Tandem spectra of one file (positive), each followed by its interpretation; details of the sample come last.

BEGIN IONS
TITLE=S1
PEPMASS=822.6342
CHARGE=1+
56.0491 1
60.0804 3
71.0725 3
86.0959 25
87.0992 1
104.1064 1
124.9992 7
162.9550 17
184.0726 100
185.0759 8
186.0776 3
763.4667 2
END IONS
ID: ether phosphatidylcholine; PC O-40:5; C48H88NO7P; [M+H]+. Retention time: 14.2 min.
Peak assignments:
  86.0959 C5H12N+
  124.9992 C2H6O4P+
  184.0726 C5H15NO4P+

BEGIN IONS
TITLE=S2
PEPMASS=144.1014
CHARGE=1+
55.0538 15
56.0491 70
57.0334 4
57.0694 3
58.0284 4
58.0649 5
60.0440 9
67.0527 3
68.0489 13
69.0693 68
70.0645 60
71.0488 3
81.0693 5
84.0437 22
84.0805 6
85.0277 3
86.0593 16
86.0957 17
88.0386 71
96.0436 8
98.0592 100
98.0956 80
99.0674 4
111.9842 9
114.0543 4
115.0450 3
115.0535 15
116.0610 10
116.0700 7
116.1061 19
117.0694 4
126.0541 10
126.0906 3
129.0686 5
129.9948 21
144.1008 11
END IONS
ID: Ion formula C7H14NO2+; adduct and structure open. Confidence 0.99. Retention time: 14.3 min.
Peak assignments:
  55.0538 C4H7+ (loss of C3H7NO2)
  56.0491 C3H6N+ (loss of C4H8O2)
  58.0649 C3H8N+ (loss of C4H6O2)
  60.0440 C2H6NO+ (loss of C5H8O)
  68.0489 C4H6N+ (loss of C3H8O2)
  69.0693 C5H9+ (loss of C2H5NO2)
  70.0645 C4H8N+ (loss of C3H6O2)
  81.0693 C6H9+ (loss of CH5NO2)
  84.0437 C4H6NO+ (loss of C3H8O)
  84.0805 C5H10N+ (loss of C2H4O2)
  86.0593 C4H8NO+ (loss of C3H6O)
  86.0957 C5H12N+ (loss of C2H2O2)
  88.0386 C3H6NO2+ (loss of C4H8)
  96.0436 C5H6NO+ (loss of C2H8O)
  98.0592 C5H8NO+ (loss of C2H6O)
  98.0956 C6H12N+ (loss of CH2O2)
  114.0543 C5H8NO2+ (loss of C2H6)
  116.0700 C5H10NO2+ (loss of C2H4)
  116.1061 C6H14NO+ (loss of CO)
  144.1008 C7H14NO2+ precursor

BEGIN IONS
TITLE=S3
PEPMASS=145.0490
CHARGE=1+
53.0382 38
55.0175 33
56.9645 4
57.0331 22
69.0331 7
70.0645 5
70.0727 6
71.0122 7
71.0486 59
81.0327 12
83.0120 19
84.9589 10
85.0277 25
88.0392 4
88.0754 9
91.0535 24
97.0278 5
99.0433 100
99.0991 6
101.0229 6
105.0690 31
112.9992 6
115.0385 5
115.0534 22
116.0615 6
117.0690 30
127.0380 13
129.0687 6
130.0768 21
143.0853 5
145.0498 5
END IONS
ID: Ion formula C6H9O4+; adduct and structure open. Confidence 1.00. Retention time: 14.3 min.
Peak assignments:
  53.0382 C4H5+ (loss of C2H4O4)
  55.0175 C3H3O+ (loss of C3H6O3)
  57.0331 C3H5O+ (loss of C3H4O3)
  69.0331 C4H5O+ (loss of C2H4O3)
  71.0122 C3H3O2+ (loss of C3H6O2)
  71.0486 C4H7O+ (loss of C2H2O3)
  81.0327 C5H5O+ (loss of CH2O2 + H2O)
  83.0120 C4H3O2+ (loss of C2H6O2)
  85.0277 C4H5O2+ (loss of C2H4O2)
  97.0278 C5H5O2+ (loss of CH4O2)
  99.0433 C5H7O2+ (loss of CH2O2)
  101.0229 C4H5O3+ (loss of C2H4O)
  115.0385 C5H7O3+ (loss of CH2O)
  127.0380 C6H7O3+ (loss of H2O)
  145.0498 C6H9O4+ precursor

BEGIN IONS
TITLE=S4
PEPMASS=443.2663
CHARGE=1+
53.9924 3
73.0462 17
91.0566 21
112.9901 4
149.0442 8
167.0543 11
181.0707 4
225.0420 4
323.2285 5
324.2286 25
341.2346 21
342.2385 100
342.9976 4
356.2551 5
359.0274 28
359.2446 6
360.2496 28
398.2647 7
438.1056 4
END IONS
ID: No annotation. Retention time: 14.3 min.

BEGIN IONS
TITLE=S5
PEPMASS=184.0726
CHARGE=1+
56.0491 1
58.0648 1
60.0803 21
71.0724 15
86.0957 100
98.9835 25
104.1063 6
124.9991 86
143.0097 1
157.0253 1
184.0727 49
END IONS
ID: Ion formula C5H15NO4P+; adduct and structure open. Possibly formed in the source. Confidence 1.00. Retention time: 14.3 min.
Peak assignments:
  60.0803 C3H10N+
  86.0957 C5H12N+ (loss of H3PO4)
  98.9835 H4O4P+ (loss of C5H11N)
  104.1063 C5H14NO+ (loss of HPO3)
  124.9991 C2H6O4P+ (loss of C3H9N)
  184.0727 C5H15NO4P+ precursor

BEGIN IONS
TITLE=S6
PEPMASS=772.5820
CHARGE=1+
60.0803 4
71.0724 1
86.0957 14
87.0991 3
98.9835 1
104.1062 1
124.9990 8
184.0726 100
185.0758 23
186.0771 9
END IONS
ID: Ion formula C43H83NO8P+; adduct and structure open. Class: Glycerophospholipids. Confidence 1.00. Retention time: 14.3 min.
Peak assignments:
  86.0957 C5H12N+
  124.9990 C2H6O4P+
  184.0726 C5H15NO4P+

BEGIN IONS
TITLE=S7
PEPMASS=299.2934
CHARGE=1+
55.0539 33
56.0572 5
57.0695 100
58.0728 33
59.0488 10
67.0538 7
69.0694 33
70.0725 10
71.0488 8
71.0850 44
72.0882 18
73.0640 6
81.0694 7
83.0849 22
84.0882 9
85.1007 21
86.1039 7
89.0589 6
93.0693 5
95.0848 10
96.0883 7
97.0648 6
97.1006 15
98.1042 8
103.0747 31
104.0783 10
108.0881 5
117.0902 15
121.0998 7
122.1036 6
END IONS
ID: Ion C19H39O2+, likely [M+H]+ of C19H38O2; structure open. Class: Fatty Acyls. Confidence 1.00. Retention time: 14.3 min.
Peak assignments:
  55.0539 C4H7+
  57.0695 C4H9+
  59.0488 C3H7O+
  67.0538 C5H7+
  69.0694 C5H9+
  71.0488 C4H7O+
  71.0850 C5H11+
  73.0640 C4H9O+
  81.0694 C6H9+
  83.0849 C6H11+
  85.1007 C6H13+
  93.0693 C7H9+
  95.0848 C7H11+
  97.0648 C6H9O+
  97.1006 C7H13+
  103.0747 C5H11O2+
  117.0902 C6H13O2+
  121.0998 C9H13+

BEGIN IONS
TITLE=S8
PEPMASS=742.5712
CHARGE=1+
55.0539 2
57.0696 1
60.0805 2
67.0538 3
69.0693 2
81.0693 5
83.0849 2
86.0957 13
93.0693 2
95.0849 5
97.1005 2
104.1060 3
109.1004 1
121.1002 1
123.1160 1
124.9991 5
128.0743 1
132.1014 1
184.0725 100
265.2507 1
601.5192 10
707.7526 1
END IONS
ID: Level 3: PC O-34:3 | C42H80NO7P | [M+H]+. Retention time: 14.3 min.
Peak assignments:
  81.0693 C6H9+
  86.0957 C5H12N+
  95.0849 C7H11+
  124.9991 C2H6O4P+
  184.0725 C5H15NO4P+

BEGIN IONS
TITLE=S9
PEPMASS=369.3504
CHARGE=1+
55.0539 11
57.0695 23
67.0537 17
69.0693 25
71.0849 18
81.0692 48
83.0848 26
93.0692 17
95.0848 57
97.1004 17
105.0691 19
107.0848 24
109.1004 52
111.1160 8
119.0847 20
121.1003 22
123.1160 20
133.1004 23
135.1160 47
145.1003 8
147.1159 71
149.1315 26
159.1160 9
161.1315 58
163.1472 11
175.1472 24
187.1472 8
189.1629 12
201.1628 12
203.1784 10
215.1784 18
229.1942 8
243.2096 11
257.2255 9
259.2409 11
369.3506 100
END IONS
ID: Ion formula C27H45+; adduct and structure open. Class: Steroids and steroid derivatives. Confidence 1.00. Retention time: 14.3 min.
Peak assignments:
  55.0539 C4H7+
  57.0695 C4H9+
  67.0537 C5H7+
  69.0693 C5H9+
  71.0849 C5H11+
  81.0692 C6H9+
  83.0848 C6H11+
  93.0692 C7H9+
  95.0848 C7H11+
  97.1004 C7H13+
  105.0691 C8H9+
  107.0848 C8H11+
  109.1004 C8H13+
  111.1160 C8H15+
  119.0847 C9H11+
  121.1003 C9H13+
  123.1160 C9H15+
  133.1004 C10H13+
  135.1160 C10H15+
  145.1003 C11H13+
  147.1159 C11H15+
  149.1315 C11H17+
  159.1160 C12H15+
  161.1315 C12H17+
  163.1472 C12H19+
  175.1472 C13H19+
  187.1472 C14H19+
  189.1629 C14H21+
  201.1628 C15H21+
  203.1784 C15H23+
  215.1784 C16H23+
  229.1942 C17H25+
  243.2096 C18H27+
  257.2255 C19H29+
  259.2409 C19H31+
  369.3506 C27H45+ precursor

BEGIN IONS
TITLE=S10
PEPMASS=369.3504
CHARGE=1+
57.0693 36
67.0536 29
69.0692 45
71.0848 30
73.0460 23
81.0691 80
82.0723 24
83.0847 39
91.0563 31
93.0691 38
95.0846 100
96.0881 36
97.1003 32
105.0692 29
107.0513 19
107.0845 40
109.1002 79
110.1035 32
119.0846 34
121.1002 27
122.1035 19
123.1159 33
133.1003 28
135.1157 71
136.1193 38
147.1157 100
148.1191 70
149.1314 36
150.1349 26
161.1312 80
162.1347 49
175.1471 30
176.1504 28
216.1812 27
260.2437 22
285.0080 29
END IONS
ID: Ion formula C27H45+; adduct and structure open. Confidence 1.00. Retention time: 14.3 min.
Peak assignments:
  57.0693 C4H9+
  67.0536 C5H7+
  69.0692 C5H9+
  71.0848 C5H11+
  81.0691 C6H9+
  83.0847 C6H11+
  93.0691 C7H9+
  95.0846 C7H11+
  97.1003 C7H13+
  105.0692 C8H9+
  107.0845 C8H11+
  109.1002 C8H13+
  119.0846 C9H11+
  121.1002 C9H13+
  123.1159 C9H15+
  133.1003 C10H13+
  135.1157 C10H15+
  147.1157 C11H15+
  149.1314 C11H17+
  161.1312 C12H17+
  175.1471 C13H19+

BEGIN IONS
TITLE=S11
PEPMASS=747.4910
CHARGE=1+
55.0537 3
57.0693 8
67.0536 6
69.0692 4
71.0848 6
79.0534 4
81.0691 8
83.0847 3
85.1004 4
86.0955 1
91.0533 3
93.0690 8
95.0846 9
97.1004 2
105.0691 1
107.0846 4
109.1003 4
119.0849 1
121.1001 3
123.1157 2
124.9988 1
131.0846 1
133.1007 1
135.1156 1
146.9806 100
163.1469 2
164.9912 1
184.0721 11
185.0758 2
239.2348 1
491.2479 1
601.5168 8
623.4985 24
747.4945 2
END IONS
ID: Ion formula C41H73NaO8P+; adduct and structure open. This ion alone may not settle the call. Confidence 0.98. Retention time: 14.3 min.
Peak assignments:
  57.0693 C4H9+
  67.0536 C5H7+
  71.0848 C5H11+
  79.0534 C6H7+
  81.0691 C6H9+
  85.1004 C6H13+
  93.0690 C7H9+
  95.0846 C7H11+
  109.1003 C8H13+
  146.9806 C2H5NaO4P+
  184.0721 C9H12O4+•
  623.4985 C39H68NaO4+
  747.4945 C41H73NaO8P+ precursor

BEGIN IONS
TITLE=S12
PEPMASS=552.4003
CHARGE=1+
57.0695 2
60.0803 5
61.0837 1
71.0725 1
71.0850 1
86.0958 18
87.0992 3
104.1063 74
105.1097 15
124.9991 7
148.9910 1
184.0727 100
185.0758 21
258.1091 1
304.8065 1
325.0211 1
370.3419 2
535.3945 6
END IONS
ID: LPC 20:0, C28H58NO7P, [M+H]+; lysophosphatidylcholine by its class-specific fragments. Retention time: 14.3 min.
Peak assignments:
  60.0803 C3H10N+
  86.0958 C5H12N+
  104.1063 C5H14NO+
  124.9991 C2H6O4P+
  184.0727 C5H15NO4P+

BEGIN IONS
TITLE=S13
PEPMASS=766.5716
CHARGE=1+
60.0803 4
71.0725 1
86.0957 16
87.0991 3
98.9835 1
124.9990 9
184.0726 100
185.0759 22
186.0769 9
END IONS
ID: [M+H]+ of PC O-36:5, C44H80NO7P (rule-based lipid annotation). Retention time: 14.3 min.
Peak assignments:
  86.0957 C5H12N+
  124.9990 C2H6O4P+
  184.0726 C5H15NO4P+

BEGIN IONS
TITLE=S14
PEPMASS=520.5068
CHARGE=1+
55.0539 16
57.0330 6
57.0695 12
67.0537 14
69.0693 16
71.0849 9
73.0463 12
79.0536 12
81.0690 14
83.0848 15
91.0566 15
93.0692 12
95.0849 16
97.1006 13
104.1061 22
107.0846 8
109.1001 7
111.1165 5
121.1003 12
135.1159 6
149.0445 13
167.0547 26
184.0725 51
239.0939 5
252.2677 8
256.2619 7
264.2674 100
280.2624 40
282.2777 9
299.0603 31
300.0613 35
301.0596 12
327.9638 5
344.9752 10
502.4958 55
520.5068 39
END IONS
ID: Fragments are those of a ceramide. Mass fits Cer 18:1;O2/16:0, C34H67NO3, as [M+H-H2O]+. Retention time: 14.3 min.
Peak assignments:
  55.0539 C4H7+
  57.0330 C3H5O+
  57.0695 C4H9+
  67.0537 C5H7+
  69.0693 C5H9+
  71.0849 C5H11+
  79.0536 C6H7+
  81.0690 C6H9+
  83.0848 C6H11+
  93.0692 C7H9+
  95.0849 C7H11+
  97.1006 C7H13+
  107.0846 C8H11+
  109.1001 C8H13+
  111.1165 C8H15+
  121.1003 C9H13+
  135.1159 C10H15+
  252.2677 C17H34N+
  256.2619 C16H34NO+
  264.2674 C18H34N+
  280.2624 C18H34NO+
  282.2777 C18H36NO+
  502.4958 C34H64NO+ (loss of H2O)
  520.5068 C34H66NO2+ precursor

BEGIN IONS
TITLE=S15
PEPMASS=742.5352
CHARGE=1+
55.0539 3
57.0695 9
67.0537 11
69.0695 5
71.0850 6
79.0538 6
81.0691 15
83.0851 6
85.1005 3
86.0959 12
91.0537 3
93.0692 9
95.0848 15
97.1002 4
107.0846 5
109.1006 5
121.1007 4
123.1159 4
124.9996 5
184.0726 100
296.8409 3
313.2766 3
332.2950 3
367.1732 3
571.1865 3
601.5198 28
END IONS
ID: Ion formula C41H77NO8P+; adduct and structure open. Class: Glycerophospholipids. Confidence 1.00. Retention time: 14.3 min.
Peak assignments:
  57.0695 C4H9+
  67.0537 C5H7+
  69.0695 C5H9+
  71.0850 C5H11+
  79.0538 C6H7+
  81.0691 C6H9+
  83.0851 C6H11+
  86.0959 C5H12N+
  93.0692 C7H9+
  95.0848 C7H11+
  107.0846 C8H11+
  109.1006 C8H13+
  123.1159 C9H15+
  124.9996 C2H6O4P+
  184.0726 C5H15NO4P+

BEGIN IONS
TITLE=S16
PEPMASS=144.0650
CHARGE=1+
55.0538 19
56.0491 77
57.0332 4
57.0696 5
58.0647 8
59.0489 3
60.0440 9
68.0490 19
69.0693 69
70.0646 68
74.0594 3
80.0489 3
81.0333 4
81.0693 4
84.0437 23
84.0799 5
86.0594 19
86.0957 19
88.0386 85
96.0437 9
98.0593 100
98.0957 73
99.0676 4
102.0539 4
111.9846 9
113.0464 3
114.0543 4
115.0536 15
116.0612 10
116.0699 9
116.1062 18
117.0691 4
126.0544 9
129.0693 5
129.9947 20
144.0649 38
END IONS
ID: Ion formula C6H10NO3+; adduct and structure open. Confidence 0.98. Retention time: 14.3 min.
Peak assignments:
  55.0538 C4H7+ (loss of C2H3NO3)
  56.0491 C3H6N+ (loss of C3H4O3)
  57.0696 C4H9+ (loss of C2HNO3)
  58.0647 C3H8N+ (loss of C3H2O3)
  60.0440 C2H6NO+ (loss of C4H4O2)
  68.0490 C4H6N+ (loss of C2H4O3)
  69.0693 C5H9+ (loss of CHNO3)
  70.0646 C4H8N+ (loss of C2H2O3)
  81.0333 C5H5O+ (loss of CH5NO2)
  84.0437 C4H6NO+ (loss of C2H4O2)
  86.0594 C4H8NO+ (loss of C2H2O2)
  88.0386 C3H6NO2+ (loss of C3H4O)
  96.0437 C5H6NO+ (loss of CH4O2)
  98.0593 C5H8NO+ (loss of CH2O2)
  114.0543 C5H8NO2+ (loss of CH2O)
  116.0699 C5H10NO2+ (loss of CO)
  126.0544 C6H8NO2+ (loss of H2O)
  144.0649 C6H10NO3+ precursor

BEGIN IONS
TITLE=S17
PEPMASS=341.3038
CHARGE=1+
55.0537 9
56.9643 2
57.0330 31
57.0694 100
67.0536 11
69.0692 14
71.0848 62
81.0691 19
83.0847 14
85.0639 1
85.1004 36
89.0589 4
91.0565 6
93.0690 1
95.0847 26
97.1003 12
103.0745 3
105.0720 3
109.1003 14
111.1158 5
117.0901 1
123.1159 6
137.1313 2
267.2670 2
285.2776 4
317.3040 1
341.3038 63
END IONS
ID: Ion formula C21H41O3+; adduct and structure open. Possibly formed in the source. Confidence 1.00. Retention time: 14.3 min.
Peak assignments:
  55.0537 C4H7+
  57.0330 C3H5O+
  57.0694 C4H9+
  67.0536 C5H7+
  69.0692 C5H9+
  71.0848 C5H11+
  81.0691 C6H9+
  83.0847 C6H11+
  85.1004 C6H13+
  95.0847 C7H11+
  97.1003 C7H13+
  109.1003 C8H13+
  111.1158 C8H15+
  123.1159 C9H15+
  285.2776 C18H37O2+ (loss of C3H4O)
  341.3038 C21H41O3+ precursor

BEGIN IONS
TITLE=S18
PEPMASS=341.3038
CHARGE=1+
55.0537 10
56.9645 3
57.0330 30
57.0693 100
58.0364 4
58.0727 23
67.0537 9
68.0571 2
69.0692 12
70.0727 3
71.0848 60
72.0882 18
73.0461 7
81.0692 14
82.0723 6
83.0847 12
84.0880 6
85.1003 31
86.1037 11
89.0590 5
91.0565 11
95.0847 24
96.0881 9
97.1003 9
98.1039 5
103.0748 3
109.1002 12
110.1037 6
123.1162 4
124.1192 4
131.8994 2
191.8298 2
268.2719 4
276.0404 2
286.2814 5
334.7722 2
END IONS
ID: Ion formula C21H41O3+; adduct and structure open. Possibly formed in the source. Confidence 1.00. Retention time: 14.3 min.
Peak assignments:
  55.0537 C4H7+
  57.0330 C3H5O+
  57.0693 C4H9+
  67.0537 C5H7+
  69.0692 C5H9+
  71.0848 C5H11+
  81.0692 C6H9+
  83.0847 C6H11+
  85.1003 C6H13+
  95.0847 C7H11+
  97.1003 C7H13+
  109.1002 C8H13+

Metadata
Species: Homo sapiens
Instrument: Orbitrap Fusion Lumos
Preparation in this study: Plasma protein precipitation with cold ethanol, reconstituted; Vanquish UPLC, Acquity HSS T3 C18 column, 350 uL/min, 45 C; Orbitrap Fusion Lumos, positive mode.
This injection: method: C18 HSS T3, positive mode; material: plasma (NIST RM 8231 suite); extract: cold ethanol protein precipitation; group: suite 3 material C
Project: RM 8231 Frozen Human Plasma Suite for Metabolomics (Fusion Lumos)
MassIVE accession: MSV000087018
